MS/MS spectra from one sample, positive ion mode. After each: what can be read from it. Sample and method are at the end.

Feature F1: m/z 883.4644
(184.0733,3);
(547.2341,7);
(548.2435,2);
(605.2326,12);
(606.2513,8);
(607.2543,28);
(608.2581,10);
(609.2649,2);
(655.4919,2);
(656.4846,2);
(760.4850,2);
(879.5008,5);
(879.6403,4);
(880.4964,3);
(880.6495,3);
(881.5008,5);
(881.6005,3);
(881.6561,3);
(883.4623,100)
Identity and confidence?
Unknown. tR 593 s.

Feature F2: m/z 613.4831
(95.0856,9) C7H11+;
(107.0853,6) C8H11+;
(109.1011,9) C8H13+;
(119.0850,8) C9H11+;
(121.1011,8) C9H13+;
(123.1167,7) C9H15+;
(133.1005,9) C10H13+;
(135.1164,10) C10H15+;
(145.1004,6) C11H13+;
(147.1170,9) C11H15+;
(149.1323,12) C11H17+;
(159.1160,7) C12H15+;
(161.1327,7) C12H17+;
(163.1478,6) C12H19+;
(173.1322,7) C13H17+;
(259.2055,12) C18H27O+;
(261.2209,20) C18H29O+;
(333.2430,7) C21H33O3+;
(335.2572,33) C21H35O3+;
(336.2615,9);
(337.2724,12) C21H37O3+;
(423.3619,82) C30H47O+;
(424.3662,26);
(521.4378,6);
(539.4454,6) C36H59O3+ (C3H6O2 lost);
(595.4722,14) C39H63O4+ (H2O lost);
(596.4769,7);
(613.4828,100) C39H65O5+ precursor
Which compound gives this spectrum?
Likely formula C39H64O5 ([M+H]+, ion C39H65O5+). Class: Glycerolipids. tR 607 s.

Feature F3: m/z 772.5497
(86.0967,1);
(107.0847,1);
(125.0009,3);
(133.0983,1);
(145.1023,1);
(163.1472,1);
(184.0730,100) C5H15NO4P+;
(185.0768,7);
(259.2057,1);
(261.2213,3);
(327.2278,1);
(335.2572,8) C21H35O3+;
(613.4919,1);
(704.6206,4);
(705.6196,3);
(756.5485,3);
(757.5612,2);
(770.5089,9);
(771.0157,8);
(772.5488,13) C42H79NO9P+ precursor
Identity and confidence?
Lipid PC 34:3;O (C42H78NO9P, [M+H]+); chains and positions are not fixed. tR 611 s.

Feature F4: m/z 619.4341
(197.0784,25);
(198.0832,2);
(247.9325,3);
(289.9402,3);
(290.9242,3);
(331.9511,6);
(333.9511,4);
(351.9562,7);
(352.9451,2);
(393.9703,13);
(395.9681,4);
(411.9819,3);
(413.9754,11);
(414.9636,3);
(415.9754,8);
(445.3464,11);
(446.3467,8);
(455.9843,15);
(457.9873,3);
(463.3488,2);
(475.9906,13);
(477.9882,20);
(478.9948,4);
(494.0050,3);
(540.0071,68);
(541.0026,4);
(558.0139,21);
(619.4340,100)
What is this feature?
No confident match or formula. tR 596 s.

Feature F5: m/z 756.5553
(86.0980,3);
(107.0848,1);
(109.1003,2);
(121.0995,3);
(123.1161,1);
(124.9992,3);
(133.0994,1);
(159.1183,1);
(163.1510,2);
(184.0727,100) C5H15NO4P+;
(185.0750,7);
(186.0792,1);
(187.1486,2);
(243.2092,2);
(257.2404,1);
(261.2211,7) C18H29O+;
(262.2201,1);
(280.2625,2);
(313.2731,28) C19H37O3+;
(314.2772,10);
(335.2552,14);
(336.2616,8);
(496.3481,1);
(573.4904,5);
(574.4955,4);
(580.5308,3);
(598.5347,2);
(756.5524,12) C42H79NO8P+ precursor
What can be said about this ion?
Fragments are those of a phosphatidylcholine. Mass fits PC 34:3, C42H78NO8P, as [M+H]+. tR 611 s.

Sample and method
Source given for the study: food metagenome
Acquired on: maXis
Preparation in this study: Ethanol extraction (FoodOmics protocol); C18 reversed-phase UHPLC; Bruker maXis Impact qTOF, positive polarity, MS and MS/MS.
Material: White tea
Extract: ethanol
Method: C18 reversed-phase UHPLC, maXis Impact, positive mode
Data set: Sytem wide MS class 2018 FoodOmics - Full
